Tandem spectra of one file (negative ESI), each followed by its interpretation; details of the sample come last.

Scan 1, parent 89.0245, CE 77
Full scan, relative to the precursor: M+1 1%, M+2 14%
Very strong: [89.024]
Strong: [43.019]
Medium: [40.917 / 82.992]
The ion is C3H5O3-. (p = 1.00). tR 709 s.
Fragment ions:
- 89.024 = precursor
- 43.019 = C2H3O- (CH2O2 lost)

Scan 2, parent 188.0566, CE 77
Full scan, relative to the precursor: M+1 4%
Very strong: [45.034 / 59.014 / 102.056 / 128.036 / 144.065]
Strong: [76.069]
The ion is C7H10NO5-. Class: Carboxylic acids and derivatives. (p = 1.00). tR 709 s.
Fragment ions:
- 128.036 = C5H6NO3- (C2H4O2 lost)
- 102.056 = C4H8NO2- (C3H2O3 lost)
- 59.014 = C2H3O2-

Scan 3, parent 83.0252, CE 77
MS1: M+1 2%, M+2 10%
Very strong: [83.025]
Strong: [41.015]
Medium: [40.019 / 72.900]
The ion is C3H3N2O-. (p = 1.00). tR 709 s.
Ranked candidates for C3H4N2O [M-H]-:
- 1,3-Dihydroimidazol-2-one, O=c1[nH]cc[nH]1, p=0.28
- Cyanoacetamide, N#CCC(N)=O, p=0.05
- 4H-1,3-oxazol-5-imine, N=C1CN=CO1, p=0.04
- none of these, p=0.63
Fragment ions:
- 83.025 = precursor
- 40.019 = C2H2N- (HNCO lost)

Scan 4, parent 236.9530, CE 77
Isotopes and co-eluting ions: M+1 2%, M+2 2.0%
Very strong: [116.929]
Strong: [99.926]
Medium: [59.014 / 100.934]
Unknown. tR 711 s.

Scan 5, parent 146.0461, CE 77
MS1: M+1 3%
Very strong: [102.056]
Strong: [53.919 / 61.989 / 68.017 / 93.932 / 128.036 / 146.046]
The ion is C5H8NO4-. Class: Carboxylic acids and derivatives. (p = 1.00). tR 711 s.
Fragment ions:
- 146.046 = precursor
- 128.036 = C5H6NO3- (H2O lost)
- 102.056 = C4H8NO2- (CO2 lost)

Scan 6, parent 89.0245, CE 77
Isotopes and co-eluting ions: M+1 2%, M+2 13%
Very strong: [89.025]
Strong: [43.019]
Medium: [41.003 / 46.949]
The ion is C3H5O3-. (p = 1.00). tR 713 s.
Fragment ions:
- 89.025 = precursor
- 43.019 = C2H3O- (CH2O2 lost)
- 41.003 = C2HO- (CH4O2 lost)

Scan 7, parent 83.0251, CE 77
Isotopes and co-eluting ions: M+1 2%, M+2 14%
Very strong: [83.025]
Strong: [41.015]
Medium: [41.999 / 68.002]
Likely formula C3H4N2O ([M-H]-, ion C3H3N2O-). (p = 0.99). tR 713 s.
Ranked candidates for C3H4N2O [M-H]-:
- N-cyanoacetamide, CC(=O)NC#N, p=0.37
- none of these, p=0.63
Fragment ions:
- 83.025 = precursor
- 68.002 = C2N2O-•
- 41.999 = CNO- (C2H3N lost)

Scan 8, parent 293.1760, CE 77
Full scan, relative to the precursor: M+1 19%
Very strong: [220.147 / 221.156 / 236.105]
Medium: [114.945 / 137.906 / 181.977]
Precursor ion composition C17H25O4-; no structure assigned. tR 714 s.
Fragment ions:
- 236.105 = C13H16O4-•
- 221.156 = C14H21O2- (C3H4O2 lost)
- 220.147 = C14H20O2-•

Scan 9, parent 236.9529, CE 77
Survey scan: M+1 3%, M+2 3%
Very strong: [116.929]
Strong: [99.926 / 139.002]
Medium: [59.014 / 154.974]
Unknown. tR 714 s.

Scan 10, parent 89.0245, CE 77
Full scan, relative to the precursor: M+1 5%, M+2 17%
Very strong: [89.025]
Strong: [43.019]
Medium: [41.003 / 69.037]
The ion is C3H5O3-. (p = 1.00). tR 716 s.
Fragment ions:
- 89.025 = precursor
- 43.019 = C2H3O- (CH2O2 lost)
- 41.003 = C2HO- (CH4O2 lost)

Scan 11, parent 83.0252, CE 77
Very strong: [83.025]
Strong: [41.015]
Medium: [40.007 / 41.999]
Likely formula C3H4N2O ([M-H]-, ion C3H3N2O-). (p = 0.98). tR 716 s.
Ranked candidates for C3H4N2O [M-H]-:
- N-cyanoacetamide, CC(=O)NC#N, p=0.32
- none of these, p=0.68
Fragment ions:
- 83.025 = precursor
- 41.999 = CNO- (C2H3N lost)

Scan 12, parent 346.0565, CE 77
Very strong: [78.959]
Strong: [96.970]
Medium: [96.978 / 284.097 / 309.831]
Likely formula C10H14N5O7P ([M-H]-, ion C10H13N5O7P-). (p = 0.90). tR 716 s.
Ranked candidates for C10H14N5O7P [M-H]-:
- 2'-Deoxyguanosine 5'-monophosphate, Nc1nc(O)c2ncn(C3CC(O)C(COP(=O)(O)O)O3)c2n1, p=0.30
- adenosine 5'-monophosphate, Nc1ncnc2c1ncn2C1OC(COP(=O)(O)O)C(O)C1O, p=0.15
- Zidovudine monophosphate, Cc1cn(C2CC(N=[N+]=[N-])C(COP(=O)(O)O)O2)c(=O)nc1O, p=0.06
- O=P(O)(O)OCC1OC(n2cnc3c(NO)ncnc32)CC1O, p=0.06
- Alpha-adenosine monophosphate, Nc1ncnc2ncn(C3OC(COP(=O)(O)O)C(O)C3O)c12, p=0.03
- none of these, p=0.40
Fragment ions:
- 96.970 = H2O4P-
- 78.959 = O3P-

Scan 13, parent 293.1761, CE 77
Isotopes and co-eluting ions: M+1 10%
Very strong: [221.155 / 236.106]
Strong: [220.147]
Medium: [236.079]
Likely formula C17H26O4 ([M-H]-, ion C17H25O4-). (p = 0.97). tR 718 s.
Ranked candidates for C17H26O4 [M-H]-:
- CC(C)(C)C1=CC(O)(CCC(=O)O)C=C(C(C)(C)C)C1=O, p=0.36
- CCOC(=O)C1=CC(O)(C(C)(C)C)C(=O)C(C(C)(C)C)=C1, p=0.04
- (3,5-ditert-butyl-4-hydroxyphenyl) 3-hydroxypropanoate, CC(C)(C)c1cc(OC(=O)CCO)cc(C(C)(C)C)c1O, p=0.04
- none of these, p=0.56
Fragment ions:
- 236.106 = C13H16O4-•
- 221.155 = C14H21O2- (C3H4O2 lost)
- 220.147 = C14H20O2-•

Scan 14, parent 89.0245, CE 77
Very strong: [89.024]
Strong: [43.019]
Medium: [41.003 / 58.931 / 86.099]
The ion is C3H5O3-. May be an in-source fragment. (p = 1.00). tR 719 s.
Fragment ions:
- 89.024 = precursor
- 43.019 = C2H3O- (CH2O2 lost)
- 41.003 = C2HO- (CH4O2 lost)

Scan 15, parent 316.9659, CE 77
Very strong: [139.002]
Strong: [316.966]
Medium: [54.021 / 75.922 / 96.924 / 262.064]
Unknown. tR 721 s.

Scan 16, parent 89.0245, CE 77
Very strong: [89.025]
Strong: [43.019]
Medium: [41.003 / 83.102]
The ion is C3H5O3-. May be an in-source fragment. (p = 1.00). tR 723 s.
Fragment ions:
- 89.025 = precursor
- 43.019 = C2H3O- (CH2O2 lost)
- 41.003 = C2HO- (CH4O2 lost)

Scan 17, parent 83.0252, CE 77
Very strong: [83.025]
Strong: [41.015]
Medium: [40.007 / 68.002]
Likely formula C3H4N2O ([M-H]-, ion C3H3N2O-). (p = 0.99). tR 724 s.
Ranked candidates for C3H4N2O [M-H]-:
- N-cyanoacetamide, CC(=O)NC#N, p=0.43
- none of these, p=0.57
Fragment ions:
- 83.025 = precursor
- 68.002 = C2N2O-•

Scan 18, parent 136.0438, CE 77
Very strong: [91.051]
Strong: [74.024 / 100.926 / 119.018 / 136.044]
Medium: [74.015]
Unknown. tR 725 s.

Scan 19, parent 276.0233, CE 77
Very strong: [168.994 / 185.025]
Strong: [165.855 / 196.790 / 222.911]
Unassigned. tR 726 s.

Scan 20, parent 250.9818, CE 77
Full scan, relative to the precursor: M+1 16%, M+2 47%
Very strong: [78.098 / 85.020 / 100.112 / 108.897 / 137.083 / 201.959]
Unassigned. tR 727 s.

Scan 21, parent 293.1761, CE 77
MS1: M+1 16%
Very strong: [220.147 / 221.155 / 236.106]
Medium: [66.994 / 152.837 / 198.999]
Precursor ion composition C17H25O4-; no structure assigned. tR 729 s.
Fragment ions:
- 236.106 = C13H16O4-•
- 221.155 = C14H21O2- (C3H4O2 lost)
- 220.147 = C14H20O2-•

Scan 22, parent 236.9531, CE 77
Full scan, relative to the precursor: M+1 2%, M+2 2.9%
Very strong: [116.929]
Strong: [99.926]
No annotation. tR 730 s.

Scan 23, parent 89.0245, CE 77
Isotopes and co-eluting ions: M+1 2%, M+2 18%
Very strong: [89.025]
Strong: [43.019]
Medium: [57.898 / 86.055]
The ion is C3H5O3-. (p = 1.00). tR 731 s.
Fragment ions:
- 89.025 = precursor
- 43.019 = C2H3O- (CH2O2 lost)

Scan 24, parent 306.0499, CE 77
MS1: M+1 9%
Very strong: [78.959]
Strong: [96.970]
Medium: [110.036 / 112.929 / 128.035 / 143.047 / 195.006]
2'-deoxycytidine 5'-monophosphate, Nc1ccn(C2CC(O)C(COP(=O)(O)O)O2)c(=O)n1; C9H14N3O7P, [M-H]-. No standard was run. Class: Pyrimidine nucleotides. (p = 0.93). tR 733 s.
Ranked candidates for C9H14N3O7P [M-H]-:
- 2'-deoxycytidine 5'-monophosphate, Nc1ccn(C2CC(O)C(COP(=O)(O)O)O2)c(=O)n1, p=0.93
- none of these, p=0.07
Fragment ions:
- 195.006 = C5H8O6P- (piece *C1CC(O)C(COP(=O)(O)O)O1)
- 143.047 = C5H7N2O3-
- 128.035 = C5H6NO3-
- 110.036 = C4H4N3O- (piece *n1ccc(N)nc1=O)
- 96.970 = H2O4P- dihydrogen phosphate
- 78.959 = O3P- metaphosphate

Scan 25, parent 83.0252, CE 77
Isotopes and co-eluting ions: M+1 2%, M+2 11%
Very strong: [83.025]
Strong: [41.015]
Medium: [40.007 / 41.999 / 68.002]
Likely formula C3H4N2O ([M-H]-, ion C3H3N2O-). (p = 0.99). tR 735 s.
Ranked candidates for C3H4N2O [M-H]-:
- N-cyanoacetamide, CC(=O)NC#N, p=0.43
- none of these, p=0.57
Fragment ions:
- 83.025 = precursor
- 68.002 = C2N2O-•
- 41.999 = CNO- (C2H3N lost)

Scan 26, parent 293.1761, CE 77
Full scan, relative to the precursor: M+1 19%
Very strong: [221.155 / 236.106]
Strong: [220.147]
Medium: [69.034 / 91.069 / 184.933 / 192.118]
Level 4: C17H25O4-. tR 737 s.
Fragment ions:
- 236.106 = C13H16O4-•
- 221.155 = C14H21O2- (C3H4O2 lost)
- 220.147 = C14H20O2-•
- 69.034 = C4H5O-

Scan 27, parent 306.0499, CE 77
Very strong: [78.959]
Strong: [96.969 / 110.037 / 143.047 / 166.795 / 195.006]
The ion is C9H13N3O7P-. Class: Pyrimidine nucleotides. (p = 1.00). tR 737 s.
Fragment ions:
- 195.006 = C5H8O6P-
- 143.047 = C5H7N2O3-
- 96.969 = H2O4P-
- 78.959 = O3P-

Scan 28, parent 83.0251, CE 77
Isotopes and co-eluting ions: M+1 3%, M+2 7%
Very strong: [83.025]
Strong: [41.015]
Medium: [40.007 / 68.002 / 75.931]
Likely formula C3H4N2O ([M-H]-, ion C3H3N2O-). (p = 0.99). tR 739 s.
Ranked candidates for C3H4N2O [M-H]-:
- N-cyanoacetamide, CC(=O)NC#N, p=0.43
- none of these, p=0.57
Fragment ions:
- 83.025 = precursor
- 68.002 = C2N2O-•

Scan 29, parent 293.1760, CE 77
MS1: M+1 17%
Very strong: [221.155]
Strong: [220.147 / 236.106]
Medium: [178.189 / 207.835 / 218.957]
The ion is best explained as C17H25O4-. tR 740 s.
Fragment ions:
- 236.106 = C13H16O4-•
- 221.155 = C14H21O2- (C3H4O2 lost)
- 220.147 = C14H20O2-•

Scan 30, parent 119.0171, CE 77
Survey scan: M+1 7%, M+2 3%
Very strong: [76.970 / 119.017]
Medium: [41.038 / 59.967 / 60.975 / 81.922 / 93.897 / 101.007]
Best ion formula, uncertain: C4H7O2S-. (p = 0.51). tR 740 s.
Fragment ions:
- 119.017 = precursor
- 101.007 = C4H5OS- (H2O lost)
- 76.970 = CHO2S- (C3H6 lost)
- 60.975 = CHOS- (C3H6O lost)

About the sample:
MS platform: Thermo Orbitrap Exploris 240
Preparation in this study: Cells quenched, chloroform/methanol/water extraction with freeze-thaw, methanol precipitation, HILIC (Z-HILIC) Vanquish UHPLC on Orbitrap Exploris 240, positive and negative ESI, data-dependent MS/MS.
Run type: pooled QC
This injection: material: Bacterial cells
Data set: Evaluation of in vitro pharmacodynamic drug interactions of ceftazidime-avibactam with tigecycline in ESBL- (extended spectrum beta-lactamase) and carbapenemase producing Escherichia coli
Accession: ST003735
